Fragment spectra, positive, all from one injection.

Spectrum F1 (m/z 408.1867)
Very strong, >50% | 167.0703 [C9H11O3+] / 211.0964 [C11H15O4+ (C6H15NO6 lost)]
Strong, 15-50% | 137.0598 [C8H9O2+] / 229.1068 [C11H17O5+ (C6H13NO5 lost)]
Medium, 4-15% | 85.0290 [C4H5O2+] / 193.0863 [C11H13O3+]
Weak, <4% | 179.0705 / 180.0863 / 195.1018 / 287.9933
Interpretation: C17H30NO10+; most likely C17H26O10 as [M+NH4]+. No structure assigned. (p = 0.98). tR 117 s.
Candidates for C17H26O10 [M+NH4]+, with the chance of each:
  Todatriol glucoside, COc1cc(CC(O)COC2OC(CO)C(O)C(O)C2O)cc(O)c1OC: 0.14
  COc1cc(CC(O)CO)cc(OC)c1OC1OC(CO)C(O)C(O)C1O: 0.06
  COc1cc(CC(O)COC2OC(CO)C(O)C(O)C2O)cc(OC)c1O: 0.04
  not listed: 0.76

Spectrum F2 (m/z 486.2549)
Very strong, >50% | 113.0600 [C6H9O2+]
Strong, 15-50% | 97.0652 [C6H9O+]
Medium, 4-15% | 69.0342 [C4H5O+] / 85.0289 [C4H5O2+] / 95.0495 [C6H7O+] / 115.0756 [C6H11O2+] / 145.0496 [C6H9O4+] / 145.0859 [C7H13O3+] / 275.1122
Weak, <4% | 127.0391 / 225.1116 / 239.0912 / 257.1017
Interpretation: C20H40NO12+; most likely C20H36O12 as [M+NH4]+. No structure assigned. Likely class: Organooxygen compounds. (p = 0.99). tR 117 s.
Candidates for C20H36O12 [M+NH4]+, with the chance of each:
  COC1CC(O)OC(C)C1OC1CC(OC)C(OC2OC(CO)C(O)C(O)C2O)C(C)O1 (in silico): 0.19
  not listed: 0.81

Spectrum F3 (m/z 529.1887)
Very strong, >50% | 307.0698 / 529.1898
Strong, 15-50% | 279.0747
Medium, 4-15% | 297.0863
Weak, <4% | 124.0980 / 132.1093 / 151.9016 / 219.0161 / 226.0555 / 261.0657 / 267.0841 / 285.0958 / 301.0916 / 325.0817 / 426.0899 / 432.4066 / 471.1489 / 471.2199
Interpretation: Unknown. tR 117 s.

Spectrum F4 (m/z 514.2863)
Very strong, >50% | 113.0600 [C6H9O2+]
Strong, 15-50% | 97.0652 [C6H9O+]
Medium, 4-15% | 69.0342 [C4H5O+] / 95.0496 [C6H7O+] / 145.0493 [C6H9O4+] / 145.0856 [C7H13O3+] / 190.1436 [C9H20NO3+] / 275.1127 [C12H19O7+]
Weak, <4% | 85.0291 / 115.0755 / 127.0394 / 189.0763 / 225.1120 / 239.0907 / 257.1026 / 352.1978
Interpretation: C22H44NO12+; most likely C22H40O12 as [M+NH4]+. No structure assigned. (p = 0.96). tR 118 s.

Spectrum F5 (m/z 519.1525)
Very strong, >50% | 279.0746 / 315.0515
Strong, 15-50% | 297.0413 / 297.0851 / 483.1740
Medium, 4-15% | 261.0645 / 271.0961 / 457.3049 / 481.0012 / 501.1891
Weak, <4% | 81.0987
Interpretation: No annotation. tR 119 s.

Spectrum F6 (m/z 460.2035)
Very strong, >50% | 245.1018 [C11H17O6+]
Strong, 15-50% | 83.0496 [C5H7O+] / 85.0290 [C4H5O2+] / 101.0602 [C5H9O2+] / 127.0391 [C6H7O3+] / 145.0496 [C6H9O4+] / 205.0705 [C8H13O6+] / 263.1123 [C11H19O7+ (C6H15NO6 lost)] / 460.1982 [C17H34NO13+ precursor]
Medium, 4-15% | 97.0289 [C5H5O2+] / 99.0448 [C5H7O2+] / 109.0286 [C6H5O2+] / 113.0603 [C6H9O2+] / 119.0703 [C5H11O3+] / 149.0811 [C6H13O4+] / 163.0605 [C6H11O5+] / 166.0733 / 187.0591 / 188.8810 / 209.0806 [C11H13O4+] / 227.0915 [C11H15O5+] / 429.7860
Interpretation: C17H34NO13+; most likely C17H30O13 as [M+NH4]+. No structure assigned. (p = 0.99). tR 137 s.

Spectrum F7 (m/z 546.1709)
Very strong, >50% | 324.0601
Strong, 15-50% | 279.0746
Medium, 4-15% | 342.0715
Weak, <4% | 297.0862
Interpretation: Not annotated. tR 139 s.

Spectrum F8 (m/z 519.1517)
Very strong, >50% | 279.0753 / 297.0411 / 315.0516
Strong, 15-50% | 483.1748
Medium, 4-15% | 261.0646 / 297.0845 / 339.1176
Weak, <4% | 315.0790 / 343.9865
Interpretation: Not annotated. tR 139 s.

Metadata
Species: Dischidia
MS platform: Orbitrap Fusion
Material: leaf
Setting: botanical garden, adult live plants
Data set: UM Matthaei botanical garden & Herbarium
